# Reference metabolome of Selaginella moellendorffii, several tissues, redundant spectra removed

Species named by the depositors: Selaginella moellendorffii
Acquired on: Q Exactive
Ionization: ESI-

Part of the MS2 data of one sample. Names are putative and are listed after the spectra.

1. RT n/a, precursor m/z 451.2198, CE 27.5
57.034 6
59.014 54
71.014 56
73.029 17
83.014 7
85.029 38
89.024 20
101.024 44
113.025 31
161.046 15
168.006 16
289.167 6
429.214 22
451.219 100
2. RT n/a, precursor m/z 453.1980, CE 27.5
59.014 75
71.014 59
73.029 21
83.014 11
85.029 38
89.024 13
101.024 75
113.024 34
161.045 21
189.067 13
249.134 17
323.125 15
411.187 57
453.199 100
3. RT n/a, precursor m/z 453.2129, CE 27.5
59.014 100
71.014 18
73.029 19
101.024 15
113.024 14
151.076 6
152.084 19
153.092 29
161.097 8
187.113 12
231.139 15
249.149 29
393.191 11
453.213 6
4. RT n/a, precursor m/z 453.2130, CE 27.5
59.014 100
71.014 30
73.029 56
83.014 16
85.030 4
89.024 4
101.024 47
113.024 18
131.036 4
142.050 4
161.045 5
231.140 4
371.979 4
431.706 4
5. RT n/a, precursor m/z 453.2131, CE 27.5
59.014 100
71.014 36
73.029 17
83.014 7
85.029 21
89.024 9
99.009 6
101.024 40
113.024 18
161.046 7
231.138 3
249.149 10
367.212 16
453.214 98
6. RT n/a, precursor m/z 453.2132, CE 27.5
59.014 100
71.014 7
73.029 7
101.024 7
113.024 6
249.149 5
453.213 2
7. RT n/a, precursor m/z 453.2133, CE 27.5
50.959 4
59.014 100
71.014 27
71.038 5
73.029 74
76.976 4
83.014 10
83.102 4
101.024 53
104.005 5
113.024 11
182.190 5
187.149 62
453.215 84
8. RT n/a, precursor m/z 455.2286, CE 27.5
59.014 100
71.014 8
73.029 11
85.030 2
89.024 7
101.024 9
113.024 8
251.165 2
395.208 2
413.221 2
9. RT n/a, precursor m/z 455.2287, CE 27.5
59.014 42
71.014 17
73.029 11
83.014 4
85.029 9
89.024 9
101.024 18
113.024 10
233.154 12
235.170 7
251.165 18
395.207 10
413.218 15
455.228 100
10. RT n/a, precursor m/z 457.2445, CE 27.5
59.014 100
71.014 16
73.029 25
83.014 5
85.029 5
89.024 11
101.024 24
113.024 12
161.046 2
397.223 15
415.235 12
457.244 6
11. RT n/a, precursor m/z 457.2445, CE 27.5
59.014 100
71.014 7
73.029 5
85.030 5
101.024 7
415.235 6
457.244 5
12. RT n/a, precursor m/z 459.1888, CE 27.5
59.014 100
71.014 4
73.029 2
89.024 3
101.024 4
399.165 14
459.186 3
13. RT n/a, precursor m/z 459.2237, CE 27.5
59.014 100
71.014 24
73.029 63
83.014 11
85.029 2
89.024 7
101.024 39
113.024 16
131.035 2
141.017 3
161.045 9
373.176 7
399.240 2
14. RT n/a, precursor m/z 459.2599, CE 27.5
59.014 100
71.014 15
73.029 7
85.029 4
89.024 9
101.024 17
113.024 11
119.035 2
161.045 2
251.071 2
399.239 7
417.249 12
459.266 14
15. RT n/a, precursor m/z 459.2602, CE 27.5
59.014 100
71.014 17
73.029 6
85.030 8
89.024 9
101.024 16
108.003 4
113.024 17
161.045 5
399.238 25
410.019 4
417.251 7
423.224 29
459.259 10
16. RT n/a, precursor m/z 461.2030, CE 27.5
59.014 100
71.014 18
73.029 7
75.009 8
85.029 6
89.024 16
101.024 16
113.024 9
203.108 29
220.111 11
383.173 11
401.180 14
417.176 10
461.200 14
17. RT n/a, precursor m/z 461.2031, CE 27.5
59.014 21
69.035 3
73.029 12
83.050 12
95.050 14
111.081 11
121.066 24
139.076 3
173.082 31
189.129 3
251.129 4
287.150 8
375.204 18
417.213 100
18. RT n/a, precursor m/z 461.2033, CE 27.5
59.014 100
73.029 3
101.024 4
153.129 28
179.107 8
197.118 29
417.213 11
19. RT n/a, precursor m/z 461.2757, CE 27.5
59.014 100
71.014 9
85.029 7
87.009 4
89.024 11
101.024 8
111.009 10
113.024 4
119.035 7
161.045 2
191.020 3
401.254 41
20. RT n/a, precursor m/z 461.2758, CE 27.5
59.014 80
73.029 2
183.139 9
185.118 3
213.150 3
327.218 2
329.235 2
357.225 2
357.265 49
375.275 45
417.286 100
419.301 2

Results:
1 (451.2198): C20H35O11-; most likely C20H36O11 as [M-H]-. No structure assigned.
Structure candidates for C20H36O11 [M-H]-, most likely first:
C=CC(CCCCC)OC1OC(COC2OC(CO)C(O)C(O)C2O)C(O)C(O)C1O (0.06)
CCC=CCCCCOC1OC(COC2OC(CO)C(O)C(O)C2O)C(O)C(O)C1O (in silico) (0.05)
C=CC(CCCCC)OC1OC(CO)C(O)C(O)C1OC1OC(CO)C(O)C(O)C1O (0.04)
not listed (0.85)
Annotated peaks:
m/z 451.219 C20H35O11- precursor
m/z 168.006 C7H4O5-•
m/z 161.046 C6H9O5-
m/z 113.025 C5H5O3-
m/z 101.024 C4H5O3-
m/z 89.024 C3H5O3-
m/z 85.029 C4H5O2-
m/z 83.014 C4H3O2-
m/z 73.029 C3H5O2-
m/z 71.014 C3H3O2-
m/z 59.014 C2H3O2-
m/z 57.034 C3H5O-
2 (453.1980): C19H33O12-; most likely C19H34O12 as [M-H]-. No structure assigned. (p = 0.98).
Annotated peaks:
m/z 453.199 C19H33O12- precursor
m/z 411.187 C17H31O11- loss of C2H2O
m/z 249.134 C11H21O6-
m/z 161.045 C6H9O5-
m/z 113.024 C5H5O3-
m/z 101.024 C4H5O3-
m/z 89.024 C3H5O3-
m/z 85.029 C4H5O2-
m/z 83.014 C4H3O2-
m/z 73.029 C3H5O2-
m/z 71.014 C3H3O2-
m/z 59.014 C2H3O2-
3 (453.2129): Composition C23H33O9-; not identified further.
Annotated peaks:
m/z 453.213 C23H33O9- precursor
m/z 249.149 C15H21O3-
m/z 231.139 C15H19O2-
m/z 187.113 C13H15O-
m/z 161.097 C11H13O-
m/z 153.092 C9H13O2-
m/z 152.084 C9H12O2-•
m/z 151.076 C9H11O2-
m/z 113.024 C5H5O3-
m/z 101.024 C4H5O3-
m/z 73.029 C3H5O2-
m/z 71.014 C3H3O2-
m/z 59.014 C2H3O2-
4 (453.2130): C23H33O9-; most likely C23H34O9 as [M-H]-. No structure assigned. Likely class: Prenol lipids.
Annotated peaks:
m/z 131.036 C5H7O4-
m/z 113.024 C5H5O3-
m/z 101.024 C4H5O3-
m/z 85.030 C4H5O2-
m/z 83.014 C4H3O2-
m/z 73.029 C3H5O2-
m/z 71.014 C3H3O2-
m/z 59.014 C2H3O2-
5 (453.2131): C23H33O9-; most likely C23H34O9 as [M-H]-. No structure assigned. Likely class: Prenol lipids. (p = 0.98).
Annotated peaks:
m/z 453.214 C23H33O9- precursor
m/z 367.212 C20H31O6- loss of C3H2O3
m/z 161.046 C6H9O5-
m/z 113.024 C5H5O3-
m/z 101.024 C4H5O3-
m/z 99.009 C4H3O3-
m/z 89.024 C3H5O3-
m/z 85.029 C4H5O2-
m/z 83.014 C4H3O2-
m/z 73.029 C3H5O2-
m/z 71.014 C3H3O2-
m/z 59.014 C2H3O2-
6 (453.2132): C23H33O9-; most likely C23H34O9 as [M-H]-. No structure assigned.
Annotated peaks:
m/z 453.213 C23H33O9- precursor
m/z 113.024 C5H5O3-
m/z 101.024 C4H5O3-
m/z 73.029 C3H5O2-
m/z 71.014 C3H3O2-
m/z 59.014 C2H3O2-
7 (453.2133): C23H33O9-; most likely C23H34O9 as [M-H]-. No structure assigned.
Annotated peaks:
m/z 453.215 C23H33O9- precursor
m/z 187.149 C14H19-
m/z 113.024 C5H5O3-
m/z 101.024 C4H5O3-
m/z 83.014 C4H3O2-
m/z 73.029 C3H5O2-
m/z 71.014 C3H3O2-
m/z 59.014 C2H3O2-
8 (455.2286): Tentative composition C23H35O9-.
Annotated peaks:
m/z 113.024 C5H5O3-
m/z 101.024 C4H5O3-
m/z 89.024 C3H5O3-
m/z 73.029 C3H5O2-
m/z 71.014 C3H3O2-
m/z 59.014 C2H3O2-
9 (455.2287): Composition C23H35O9-; not identified further. (p = 1.00).
Annotated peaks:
m/z 455.228 C23H35O9- precursor
m/z 413.218 C21H33O8- loss of C2H2O
m/z 251.165 C15H23O3-
m/z 235.170 C15H23O2-
m/z 233.154 C15H21O2-
m/z 113.024 C5H5O3-
m/z 101.024 C4H5O3-
m/z 89.024 C3H5O3-
m/z 85.029 C4H5O2-
m/z 83.014 C4H3O2-
m/z 73.029 C3H5O2-
m/z 71.014 C3H3O2-
m/z 59.014 C2H3O2-
10 (457.2445): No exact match. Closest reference: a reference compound, CC1=CC2C(CC1OC1OC(CO)C(O)C(O)C1O)C(C)CC(=O)C2C(C)C ([M+HCOO]- 443.2287), shifted by +14.0157 (+CH2). Formula C22H36O7, [M+HCOO]-. Most simply one more CH2 (methylated form or homolog), position undetermined. The link is tentative.
Annotated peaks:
m/z 457.244 C23H37O9- precursor
m/z 397.223 C21H33O7- loss of C2H4O2
m/z 161.046 C6H9O5-
m/z 113.024 C5H5O3-
m/z 101.024 C4H5O3-
m/z 89.024 C3H5O3-
m/z 85.029 C4H5O2-
m/z 73.029 C3H5O2-
m/z 71.014 C3H3O2-
m/z 59.014 C2H3O2-
11 (457.2445): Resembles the [M+HCOO]- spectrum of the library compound (CC1=CC2C(CC1OC1OC(CO)C(O)C(O)C1O)C(C)CC(=O)C2C(C)C, m/z 443.2287); the precursor differs by +CH2. That gives C22H36O7 ([M+HCOO]-). Reads as one more CH2 (methylated form or homolog).
Annotated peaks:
m/z 457.244 C23H37O9- precursor
m/z 101.024 C4H5O3-
m/z 85.030 C4H5O2-
m/z 73.029 C3H5O2-
m/z 71.014 C3H3O2-
m/z 59.014 C2H3O2-
12 (459.1888): Composition C21H31O11-; not identified further. (p = 0.99).
Annotated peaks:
m/z 459.186 C21H31O11- precursor
m/z 399.165 C19H27O9- loss of C2H4O2
m/z 101.024 C4H5O3-
m/z 71.014 C3H3O2-
m/z 59.014 C2H3O2-
13 (459.2237): C22H35O10-; most likely C22H36O10 as [M-H]-. No structure assigned. (p = 0.97).
Annotated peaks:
m/z 113.024 C5H5O3-
m/z 101.024 C4H5O3-
m/z 89.024 C3H5O3-
m/z 83.014 C4H3O2-
m/z 73.029 C3H5O2-
m/z 71.014 C3H3O2-
m/z 59.014 C2H3O2-
14 (459.2599): Composition C23H39O9-; not identified further.
Annotated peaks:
m/z 459.266 C23H39O9- precursor
m/z 417.249 C21H37O8- loss of C2H2O
m/z 399.239 C21H35O7- loss of C2H4O2
m/z 113.024 C5H5O3-
m/z 101.024 C4H5O3-
m/z 89.024 C3H5O3-
m/z 85.029 C4H5O2-
m/z 73.029 C3H5O2-
m/z 71.014 C3H3O2-
m/z 59.014 C2H3O2-
15 (459.2602): Composition C23H39O9-; not identified further.
Annotated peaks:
m/z 459.259 C23H39O9- precursor
m/z 417.251 C21H37O8- loss of C2H2O
m/z 399.238 C21H35O7- loss of C2H4O2
m/z 161.045 C6H9O5-
m/z 113.024 C5H5O3-
m/z 101.024 C4H5O3-
m/z 89.024 C3H5O3-
m/z 85.030 C4H5O2-
m/z 73.029 C3H5O2-
m/z 71.014 C3H3O2-
m/z 59.014 C2H3O2-
16 (461.2030): Composition C21H33O11-; not identified further. (p = 1.00).
Annotated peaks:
m/z 461.200 C21H33O11- precursor
m/z 417.176 C19H29O10- loss of C2H4O
m/z 220.111 C13H16O3-•
m/z 203.108 C13H15O2-
m/z 113.024 C5H5O3-
m/z 101.024 C4H5O3-
m/z 89.024 C3H5O3-
m/z 85.029 C4H5O2-
m/z 75.009 C2H3O3-
m/z 73.029 C3H5O2-
m/z 71.014 C3H3O2-
m/z 59.014 C2H3O2-
17 (461.2031): C21H33O11-; most likely C21H34O11 as [M-H]-. No structure assigned. (p = 0.87).
Annotated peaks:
m/z 417.213 C20H33O9- loss of CO2
m/z 375.204 C18H31O8- loss of C3H2O3
m/z 287.150 C14H23O6-
m/z 173.082 C8H13O4-
m/z 121.066 C8H9O-
m/z 111.081 C7H11O-
m/z 95.050 C6H7O-
m/z 83.050 C5H7O-
m/z 73.029 C3H5O2-
m/z 59.014 C2H3O2-
18 (461.2033): Composition C21H33O11-; not identified further. (p = 0.98).
Annotated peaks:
m/z 417.213 C20H33O9- loss of CO2
m/z 197.118 C11H17O3-
m/z 179.107 C11H15O2-
m/z 153.129 C10H17O-
m/z 59.014 C2H3O2-
19 (461.2757): Tentative composition C23H41O9-. (p = 0.83).
Annotated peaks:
m/z 401.254 C21H37O7- loss of C2H4O2
m/z 119.035 C4H7O4-
m/z 111.009 C5H3O3-
m/z 101.024 C4H5O3-
m/z 89.024 C3H5O3-
m/z 85.029 C4H5O2-
m/z 71.014 C3H3O2-
m/z 59.014 C2H3O2-
20 (461.2758): Tentative composition C23H41O9-. (p = 0.64).
Annotated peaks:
m/z 417.286 C22H41O7- loss of CO2
m/z 375.275 C20H39O6- loss of C3H2O3
m/z 357.265 C20H37O5-
m/z 183.139 C11H19O2-
m/z 59.014 C2H3O2-
